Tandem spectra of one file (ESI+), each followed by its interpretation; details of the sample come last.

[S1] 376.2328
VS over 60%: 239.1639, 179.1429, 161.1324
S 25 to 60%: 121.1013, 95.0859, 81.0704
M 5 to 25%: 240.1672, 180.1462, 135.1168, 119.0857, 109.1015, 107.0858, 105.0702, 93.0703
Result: C18H34NO7+; most likely C18H30O7 as [M+NH4]+. No structure assigned. Confidence 0.97. Elutes at 274 s.
Assigned peaks: 81.0704: C6H9+; 93.0703: C7H9+; 95.0859: C7H11+; 105.0702: C8H9+; 107.0858: C8H11+; 109.1015: C8H13+; 119.0857: C9H11+; 121.1013: C9H13+; 135.1168: C10H15+; 161.1324: C12H17+; 179.1429: C12H19O+; 239.1639: C14H23O3+

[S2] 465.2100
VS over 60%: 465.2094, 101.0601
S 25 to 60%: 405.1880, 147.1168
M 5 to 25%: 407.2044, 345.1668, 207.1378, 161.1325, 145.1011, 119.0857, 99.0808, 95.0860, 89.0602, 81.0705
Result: C22H34NaO9+; most likely C22H34O9 as [M+Na]+. No structure assigned. Confidence 0.91. Elutes at 260 s.
Assigned peaks: 81.0705: C6H9+; 89.0602: C4H9O2+; 95.0860: C7H11+; 99.0808: C6H11O+; 101.0601: C5H9O2+; 119.0857: C9H11+; 145.1011: C11H13+; 147.1168: C11H15+; 161.1325: C12H17+; 207.1378: C13H19O2+; 345.1668: C18H26NaO5+; 405.1880: C20H30NaO7+ (C2H4O2 lost); 407.2044: C20H32NaO7+ (C2H2O2 lost); 465.2094: C22H34NaO9+ precursor

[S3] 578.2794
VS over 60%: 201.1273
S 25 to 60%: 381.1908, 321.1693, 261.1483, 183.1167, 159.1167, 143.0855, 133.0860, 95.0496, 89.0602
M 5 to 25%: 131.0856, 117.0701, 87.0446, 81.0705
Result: C26H44NO13+; most likely C26H40O13 as [M+NH4]+. No structure assigned. Confidence 0.98. Elutes at 255 s.
Assigned peaks: 81.0705: C6H9+; 87.0446: C4H7O2+; 89.0602: C4H9O2+; 95.0496: C6H7O+; 117.0701: C9H9+; 131.0856: C10H11+; 143.0855: C11H11+; 159.1167: C12H15+; 183.1167: C14H15+; 201.1273: C14H17O+; 261.1483: C16H21O3+; 321.1693: C18H25O5+; 381.1908: C20H29O7+

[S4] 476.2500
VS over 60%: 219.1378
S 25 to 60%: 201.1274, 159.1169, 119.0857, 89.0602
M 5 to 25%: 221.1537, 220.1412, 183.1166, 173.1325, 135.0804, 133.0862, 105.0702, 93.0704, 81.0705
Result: C22H38NO10+; most likely C22H34O10 as [M+NH4]+. No structure assigned. Confidence 0.96. Elutes at 256 s.
Assigned peaks: 81.0705: C6H9+; 89.0602: C4H9O2+; 93.0704: C7H9+; 105.0702: C8H9+; 119.0857: C9H11+; 135.0804: C9H11O+; 159.1169: C12H15+; 173.1325: C13H17+; 183.1166: C14H15+; 201.1274: C14H17O+; 219.1378: C14H19O2+; 221.1537: C14H21O2+

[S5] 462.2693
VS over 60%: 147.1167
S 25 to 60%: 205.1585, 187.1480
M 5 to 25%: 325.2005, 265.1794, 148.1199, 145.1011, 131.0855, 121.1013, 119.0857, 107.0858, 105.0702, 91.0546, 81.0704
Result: C22H40NO9+; most likely C22H36O9 as [M+NH4]+. No structure assigned. Likely class: Carboxylic acids and derivatives. Confidence 0.99. Elutes at 280 s.
Assigned peaks: 81.0704: C6H9+; 91.0546: C7H7+; 105.0702: C8H9+; 107.0858: C8H11+; 119.0857: C9H11+; 121.1013: C9H13+; 131.0855: C10H11+; 145.1011: C11H13+; 147.1167: C11H15+; 187.1480: C14H19+; 205.1585: C14H21O+; 265.1794: C16H25O3+; 325.2005: C18H29O5+

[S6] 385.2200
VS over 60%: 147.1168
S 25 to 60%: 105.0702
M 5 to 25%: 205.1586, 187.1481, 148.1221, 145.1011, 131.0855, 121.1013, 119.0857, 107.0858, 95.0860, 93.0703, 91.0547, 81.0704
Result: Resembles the [M+H-H2O]+ spectrum of a known compound (CC(=O)CCC1=C(C)C(OC2OC(CO)C(O)C(O)C2O)C(O)CC1(C)C, m/z 371.2064); the precursor differs by +CH2. Ion formula C20H33O7+. The scaffold is a hypothesis. Elutes at 280 s.
Assigned peaks: 81.0704: C6H9+; 91.0547: C7H7+; 93.0703: C7H9+; 95.0860: C7H11+; 105.0702: C8H9+; 107.0858: C8H11+; 119.0857: C9H11+; 121.1013: C9H13+; 131.0855: C10H11+; 145.1011: C11H13+; 147.1168: C11H15+; 187.1481: C14H19+; 205.1586: C14H21O+

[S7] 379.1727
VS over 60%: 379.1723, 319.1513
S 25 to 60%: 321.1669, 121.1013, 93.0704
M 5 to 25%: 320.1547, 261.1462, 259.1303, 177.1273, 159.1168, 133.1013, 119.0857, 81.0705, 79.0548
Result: C18H28NaO7+; most likely C18H28O7 as [M+Na]+. No structure assigned. Confidence 0.94. Elutes at 252 s.
Assigned peaks: 79.0548: C6H7+; 81.0705: C6H9+; 93.0704: C7H9+; 119.0857: C9H11+; 121.1013: C9H13+; 159.1168: C12H15+; 177.1273: C12H17O+; 259.1303: C14H20NaO3+; 261.1462: C14H22NaO3+; 319.1513: C16H24NaO5+ (C2H4O2 lost); 321.1669: C16H26NaO5+ (C2H2O2 lost); 379.1723: C18H28NaO7+ precursor

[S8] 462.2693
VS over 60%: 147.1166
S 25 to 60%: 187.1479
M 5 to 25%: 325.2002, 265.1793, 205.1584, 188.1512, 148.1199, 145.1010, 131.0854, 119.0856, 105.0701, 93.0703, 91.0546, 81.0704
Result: C22H40NO9+; most likely C22H36O9 as [M+NH4]+. No structure assigned. Likely class: Carboxylic acids and derivatives. Confidence 0.99. Elutes at 275 s.
Assigned peaks: 81.0704: C6H9+; 91.0546: C7H7+; 93.0703: C7H9+; 105.0701: C8H9+; 119.0856: C9H11+; 131.0854: C10H11+; 145.1010: C11H13+; 147.1166: C11H15+; 187.1479: C14H19+; 205.1584: C14H21O+; 265.1793: C16H25O3+; 325.2002: C18H29O5+

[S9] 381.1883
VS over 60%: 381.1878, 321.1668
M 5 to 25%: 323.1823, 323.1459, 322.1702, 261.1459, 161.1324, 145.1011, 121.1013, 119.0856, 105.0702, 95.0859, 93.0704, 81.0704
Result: C18H30NaO7+; most likely C18H30O7 as [M+Na]+. No structure assigned. Confidence 0.94. Elutes at 263 s.
Assigned peaks: 81.0704: C6H9+; 93.0704: C7H9+; 95.0859: C7H11+; 105.0702: C8H9+; 119.0856: C9H11+; 121.1013: C9H13+; 145.1011: C11H13+; 161.1324: C12H17+; 261.1459: C14H22NaO3+; 321.1668: C16H26NaO5+ (C2H4O2 lost); 323.1459: C15H24NaO6+ (C3H6O lost); 323.1823: C16H28NaO5+ (C2H2O2 lost); 381.1878: C18H30NaO7+ precursor

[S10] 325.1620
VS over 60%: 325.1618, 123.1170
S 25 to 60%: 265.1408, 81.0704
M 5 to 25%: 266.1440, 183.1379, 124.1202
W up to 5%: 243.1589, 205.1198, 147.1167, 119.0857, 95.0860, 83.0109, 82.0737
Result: C15H26NaO6+; most likely C15H26O6 as [M+Na]+. No structure assigned. Confidence 0.97. Elutes at 281 s.
Assigned peaks: 81.0704: C6H9+; 95.0860: C7H11+; 123.1170: C9H15+; 147.1167: C11H15+; 183.1379: C11H19O2+; 243.1589: C13H23O4+ (C2H3NaO2 lost); 265.1408: C13H22NaO4+ (C2H4O2 lost); 325.1618: C15H26NaO6+ precursor
Chance of each structure for C15H26O6 [M+Na]+: 5% (3,6-diacetyloxy-2,4-dimethylheptyl) acetate, CC(=O)OCC(C)C(OC(C)=O)C(C)CC(C)OC(C)=O; 4% [(3R,4S,6R)-4,6-diacetyloxy-7-methyloctan-3-yl] acetate, CCC(OC(C)=O)C(CC(OC(C)=O)C(C)C)OC(C)=O; 3% CCCCCC(OC(C)=O)C(CCOC(C)=O)OC(C)=O (in silico); 88% something else

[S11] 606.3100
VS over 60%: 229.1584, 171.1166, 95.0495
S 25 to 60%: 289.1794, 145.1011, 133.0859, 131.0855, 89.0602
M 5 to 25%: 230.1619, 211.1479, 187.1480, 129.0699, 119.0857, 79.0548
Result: C28H48NO13+; most likely C28H44O13 as [M+NH4]+. No structure assigned. Confidence 0.97. Elutes at 278 s.
Assigned peaks: 79.0548: C6H7+; 89.0602: C4H9O2+; 95.0495: C6H7O+; 119.0857: C9H11+; 129.0699: C10H9+; 131.0855: C10H11+; 145.1011: C11H13+; 171.1166: C13H15+; 187.1480: C14H19+; 211.1479: C16H19+; 229.1584: C16H21O+; 289.1794: C18H25O3+

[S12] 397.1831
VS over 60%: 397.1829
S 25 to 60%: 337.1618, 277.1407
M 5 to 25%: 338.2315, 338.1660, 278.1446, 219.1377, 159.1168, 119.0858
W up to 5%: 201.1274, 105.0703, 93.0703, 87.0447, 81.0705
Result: The ion is C18H30NaO8+. Another ion of the same compound would help confirm this. Confidence 0.92. Elutes at 251 s.
Assigned peaks: 81.0705: C6H9+; 87.0447: C4H7O2+; 93.0703: C7H9+; 105.0703: C8H9+; 119.0858: C9H11+; 159.1168: C12H15+; 201.1274: C14H17O+; 219.1377: C14H19O2+; 277.1407: C14H22NaO4+; 337.1618: C16H26NaO6+ (C2H4O2 lost); 397.1829: C18H30NaO8+ precursor

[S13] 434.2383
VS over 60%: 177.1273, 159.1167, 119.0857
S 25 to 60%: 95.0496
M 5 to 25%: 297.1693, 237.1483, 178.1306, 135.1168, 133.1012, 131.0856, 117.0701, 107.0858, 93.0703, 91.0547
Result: C20H36NO9+; most likely C20H32O9 as [M+NH4]+. No structure assigned. Confidence 0.98. Elutes at 253 s.
Assigned peaks: 91.0547: C7H7+; 93.0703: C7H9+; 95.0496: C6H7O+; 107.0858: C8H11+; 117.0701: C9H9+; 119.0857: C9H11+; 131.0856: C10H11+; 135.1168: C10H15+; 159.1167: C12H15+; 177.1273: C12H17O+; 237.1483: C14H21O3+; 297.1693: C16H25O5+

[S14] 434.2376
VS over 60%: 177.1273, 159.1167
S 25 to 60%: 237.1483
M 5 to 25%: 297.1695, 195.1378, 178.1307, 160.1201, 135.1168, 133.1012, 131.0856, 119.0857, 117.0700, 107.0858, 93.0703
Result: C20H36NO9+; most likely C20H32O9 as [M+NH4]+. No structure assigned. Confidence 0.97. Elutes at 265 s.
Assigned peaks: 93.0703: C7H9+; 107.0858: C8H11+; 117.0700: C9H9+; 119.0857: C9H11+; 131.0856: C10H11+; 135.1168: C10H15+; 159.1167: C12H15+; 177.1273: C12H17O+; 195.1378: C12H19O2+; 237.1483: C14H21O3+; 297.1695: C16H25O5+

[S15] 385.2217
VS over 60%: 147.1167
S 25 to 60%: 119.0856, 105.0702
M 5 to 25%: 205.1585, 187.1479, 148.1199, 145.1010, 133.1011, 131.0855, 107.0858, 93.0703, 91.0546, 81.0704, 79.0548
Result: C20H33O7+; most likely C20H32O7 as [M+H]+. No structure assigned. Confidence 0.93. Elutes at 275 s.
Assigned peaks: 79.0548: C6H7+; 81.0704: C6H9+; 91.0546: C7H7+; 93.0703: C7H9+; 105.0702: C8H9+; 107.0858: C8H11+; 119.0856: C9H11+; 131.0855: C10H11+; 145.1010: C11H13+; 147.1167: C11H15+; 187.1479: C14H19+; 205.1585: C14H21O+

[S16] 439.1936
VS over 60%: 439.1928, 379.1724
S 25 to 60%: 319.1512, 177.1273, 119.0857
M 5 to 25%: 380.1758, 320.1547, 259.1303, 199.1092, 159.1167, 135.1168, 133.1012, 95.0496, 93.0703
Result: C20H32NaO9+; most likely C20H32O9 as [M+Na]+. No structure assigned. Confidence 0.97. Elutes at 253 s.
Assigned peaks: 93.0703: C7H9+; 95.0496: C6H7O+; 119.0857: C9H11+; 135.1168: C10H15+; 159.1167: C12H15+; 177.1273: C12H17O+; 199.1092: C12H16NaO+; 259.1303: C14H20NaO3+; 319.1512: C16H24NaO5+; 379.1724: C18H28NaO7+ (C2H4O2 lost); 439.1928: C20H32NaO9+ precursor

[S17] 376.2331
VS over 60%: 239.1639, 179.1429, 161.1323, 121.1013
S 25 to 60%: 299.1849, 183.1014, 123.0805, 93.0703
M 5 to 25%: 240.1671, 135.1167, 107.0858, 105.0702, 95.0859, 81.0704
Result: C18H34NO7+; most likely C18H30O7 as [M+NH4]+. No structure assigned. Confidence 0.98. Elutes at 263 s.
Assigned peaks: 81.0704: C6H9+; 93.0703: C7H9+; 95.0859: C7H11+; 105.0702: C8H9+; 107.0858: C8H11+; 121.1013: C9H13+; 123.0805: C8H11O+; 135.1167: C10H15+; 161.1323: C12H17+; 179.1429: C12H19O+; 183.1014: C10H15O3+; 239.1639: C14H23O3+; 299.1849: C16H27O5+ (C2H7NO2 lost)

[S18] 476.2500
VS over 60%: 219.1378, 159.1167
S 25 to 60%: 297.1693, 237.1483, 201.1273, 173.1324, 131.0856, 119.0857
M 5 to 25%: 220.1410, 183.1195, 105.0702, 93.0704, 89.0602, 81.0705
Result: C22H38NO10+; most likely C22H34O10 as [M+NH4]+. No structure assigned. Confidence 0.97. Elutes at 272 s.
Assigned peaks: 81.0705: C6H9+; 89.0602: C4H9O2+; 93.0704: C7H9+; 105.0702: C8H9+; 119.0857: C9H11+; 131.0856: C10H11+; 159.1167: C12H15+; 173.1324: C13H17+; 201.1273: C14H17O+; 219.1378: C14H19O2+; 237.1483: C14H21O3+; 297.1693: C16H25O5+

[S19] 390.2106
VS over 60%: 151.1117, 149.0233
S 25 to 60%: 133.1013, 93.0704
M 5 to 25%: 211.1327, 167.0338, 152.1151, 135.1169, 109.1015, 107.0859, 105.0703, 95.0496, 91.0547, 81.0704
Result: C18H32NO8+; most likely C18H28O8 as [M+NH4]+. No structure assigned. Confidence 0.96. Elutes at 271 s.
Assigned peaks: 81.0704: C6H9+; 91.0547: C7H7+; 93.0704: C7H9+; 95.0496: C6H7O+; 105.0703: C8H9+; 107.0859: C8H11+; 109.1015: C8H13+; 135.1169: C10H15+; 149.0233: C8H5O3+; 151.1117: C10H15O+; 167.0338: C8H7O4+; 211.1327: C12H19O3+

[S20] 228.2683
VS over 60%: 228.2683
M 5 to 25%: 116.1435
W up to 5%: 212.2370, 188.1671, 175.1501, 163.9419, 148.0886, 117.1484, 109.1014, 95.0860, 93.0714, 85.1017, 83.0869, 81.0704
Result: The ion is C15H34N+. Likely class: Organonitrogen compounds. Confidence 0.98. Elutes at 274 s.
Assigned peaks: 85.1017: C6H13+; 116.1435: C7H18N+; 212.2370: C14H30N+ (CH4 lost); 228.2683: C15H34N+ precursor

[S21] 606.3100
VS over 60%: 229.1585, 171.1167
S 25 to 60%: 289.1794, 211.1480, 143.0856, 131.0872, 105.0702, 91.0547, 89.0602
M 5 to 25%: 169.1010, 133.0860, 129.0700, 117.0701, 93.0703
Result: C28H48NO13+; most likely C28H44O13 as [M+NH4]+. No structure assigned. Confidence 0.98. Elutes at 267 s.
Assigned peaks: 89.0602: C4H9O2+; 91.0547: C7H7+; 93.0703: C7H9+; 105.0702: C8H9+; 117.0701: C9H9+; 129.0700: C10H9+; 143.0856: C11H11+; 169.1010: C13H13+; 171.1167: C13H15+; 211.1480: C16H19+; 229.1585: C16H21O+; 289.1794: C18H25O3+

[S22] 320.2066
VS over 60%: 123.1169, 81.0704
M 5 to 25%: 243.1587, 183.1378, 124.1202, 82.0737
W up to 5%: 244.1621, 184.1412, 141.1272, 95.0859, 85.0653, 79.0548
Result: C15H30NO6+; most likely C15H26O6 as [M+NH4]+. No structure assigned. Confidence 0.98. Elutes at 277 s.
Assigned peaks: 81.0704: C6H9+; 85.0653: C5H9O+; 123.1169: C9H15+; 141.1272: C9H17O+; 183.1378: C11H19O2+; 243.1587: C13H23O4+ (C2H7NO2 lost)
Chance of each structure for C15H26O6 [M+NH4]+: 32% 2,2-bis(acetyloxymethyl)heptyl acetate, CCCCCC(COC(C)=O)(COC(C)=O)COC(C)=O; 4% (6,7-diacetyloxy-5-ethylheptyl) acetate, CCC(CCCCOC(C)=O)C(COC(C)=O)OC(C)=O; 4% CCCCCCC(OC(C)=O)C(COC(C)=O)OC(C)=O (in silico); 60% something else

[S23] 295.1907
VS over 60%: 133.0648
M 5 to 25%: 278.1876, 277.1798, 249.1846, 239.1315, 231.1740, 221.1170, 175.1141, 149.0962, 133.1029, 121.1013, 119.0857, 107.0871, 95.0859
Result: The ion is C17H27O4+. Confidence 1.00. Elutes at 279 s.
Assigned peaks: 95.0859: C7H11+; 119.0857: C9H11+; 121.1013: C9H13+; 133.0648: C9H9O+; 149.0962: C10H13O+; 221.1170: C13H17O3+ (C4H10O lost); 231.1740: C16H23O+ (CH2O2 + H2O lost); 249.1846: C16H25O2+ (CH2O2 lost); 277.1798: C17H25O3+ (H2O lost)

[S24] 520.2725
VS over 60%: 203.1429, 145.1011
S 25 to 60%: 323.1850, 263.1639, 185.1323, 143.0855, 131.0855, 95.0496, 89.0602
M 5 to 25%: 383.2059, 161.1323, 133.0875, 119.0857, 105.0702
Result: C24H42NO11+; most likely C24H38O11 as [M+NH4]+. No structure assigned. Confidence 0.93. Elutes at 264 s.
Assigned peaks: 89.0602: C4H9O2+; 95.0496: C6H7O+; 105.0702: C8H9+; 119.0857: C9H11+; 131.0855: C10H11+; 143.0855: C11H11+; 145.1011: C11H13+; 161.1323: C12H17+; 185.1323: C14H17+; 203.1429: C14H19O+; 263.1639: C16H23O3+; 323.1850: C18H27O5+; 383.2059: C20H31O7+

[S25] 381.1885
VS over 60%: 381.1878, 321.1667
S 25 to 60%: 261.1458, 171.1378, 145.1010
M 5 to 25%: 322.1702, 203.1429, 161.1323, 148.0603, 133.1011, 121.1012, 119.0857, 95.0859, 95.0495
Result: C18H30NaO7+; most likely C18H30O7 as [M+Na]+. No structure assigned. Confidence 1.00. Elutes at 269 s.
Assigned peaks: 95.0495: C6H7O+; 95.0859: C7H11+; 119.0857: C9H11+; 121.1012: C9H13+; 145.1010: C11H13+; 161.1323: C12H17+; 171.1378: C10H19O2+; 203.1429: C14H19O+; 261.1458: C14H22NaO3+; 321.1667: C16H26NaO5+ (C2H4O2 lost); 381.1878: C18H30NaO7+ precursor

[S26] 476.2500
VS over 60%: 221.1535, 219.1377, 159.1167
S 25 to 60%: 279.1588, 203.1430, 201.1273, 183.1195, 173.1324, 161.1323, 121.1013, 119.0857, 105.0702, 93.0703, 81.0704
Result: C22H38NO10+; most likely C22H34O10 as [M+NH4]+. No structure assigned. Confidence 0.95. Elutes at 264 s.
Assigned peaks: 81.0704: C6H9+; 93.0703: C7H9+; 105.0702: C8H9+; 119.0857: C9H11+; 121.1013: C9H13+; 159.1167: C12H15+; 161.1323: C12H17+; 173.1324: C13H17+; 201.1273: C14H17O+; 203.1430: C14H19O+; 219.1377: C14H19O2+; 221.1535: C14H21O2+; 279.1588: C16H23O4+

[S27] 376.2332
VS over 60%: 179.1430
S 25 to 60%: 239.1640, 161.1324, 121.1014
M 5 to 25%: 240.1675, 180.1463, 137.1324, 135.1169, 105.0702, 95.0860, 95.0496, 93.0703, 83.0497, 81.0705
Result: C18H34NO7+; most likely C18H30O7 as [M+NH4]+. No structure assigned. Confidence 0.96. Elutes at 282 s.
Assigned peaks: 81.0705: C6H9+; 83.0497: C5H7O+; 93.0703: C7H9+; 95.0496: C6H7O+; 95.0860: C7H11+; 105.0702: C8H9+; 121.1014: C9H13+; 135.1169: C10H15+; 137.1324: C10H17+; 161.1324: C12H17+; 179.1430: C12H19O+; 239.1640: C14H23O3+

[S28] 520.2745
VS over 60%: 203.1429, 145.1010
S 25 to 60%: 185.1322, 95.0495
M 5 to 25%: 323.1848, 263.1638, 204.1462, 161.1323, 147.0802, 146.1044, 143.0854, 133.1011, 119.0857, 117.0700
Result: C24H42NO11+; most likely C24H38O11 as [M+NH4]+. No structure assigned. Confidence 0.93. Elutes at 269 s.
Assigned peaks: 95.0495: C6H7O+; 117.0700: C9H9+; 119.0857: C9H11+; 143.0854: C11H11+; 145.1010: C11H13+; 147.0802: C10H11O+; 161.1323: C12H17+; 185.1322: C14H17+; 203.1429: C14H19O+; 263.1638: C16H23O3+; 323.1848: C18H27O5+

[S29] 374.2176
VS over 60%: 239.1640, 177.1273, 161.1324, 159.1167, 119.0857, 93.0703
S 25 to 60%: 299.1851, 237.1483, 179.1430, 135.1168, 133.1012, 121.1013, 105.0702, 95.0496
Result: C18H32NO7+; most likely C18H28O7 as [M+NH4]+. No structure assigned. Confidence 0.95. Elutes at 252 s.
Assigned peaks: 93.0703: C7H9+; 95.0496: C6H7O+; 105.0702: C8H9+; 119.0857: C9H11+; 121.1013: C9H13+; 135.1168: C10H15+; 159.1167: C12H15+; 161.1324: C12H17+; 177.1273: C12H17O+; 179.1430: C12H19O+; 237.1483: C14H21O3+; 239.1640: C14H23O3+; 299.1851: C16H27O5+ (C2H5NO2 lost)

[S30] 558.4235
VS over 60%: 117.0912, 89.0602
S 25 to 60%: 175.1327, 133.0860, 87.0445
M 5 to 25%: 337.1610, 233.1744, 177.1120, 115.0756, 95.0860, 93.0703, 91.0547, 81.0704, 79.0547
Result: C27H60NO10+; most likely C27H56O10 as [M+NH4]+. No structure assigned. Confidence 0.94. Elutes at 255 s.
Assigned peaks: 79.0547: C6H7+; 81.0704: C6H9+; 87.0445: C4H7O2+; 89.0602: C4H9O2+; 91.0547: C7H7+; 93.0703: C7H9+; 95.0860: C7H11+; 115.0756: C6H11O2+; 117.0912: C6H13O2+; 175.1327: C9H19O3+; 233.1744: C12H25O4+

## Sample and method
Source: Homo sapiens
Acquired on: Q Exactive
Preparation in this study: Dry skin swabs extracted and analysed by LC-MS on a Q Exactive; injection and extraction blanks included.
Time: 4 days since placement
Material: skin swab, left hip (dry swab)
Clinical group: pre rupture
Data set: Swabs from Forensics Body Decomposition Project
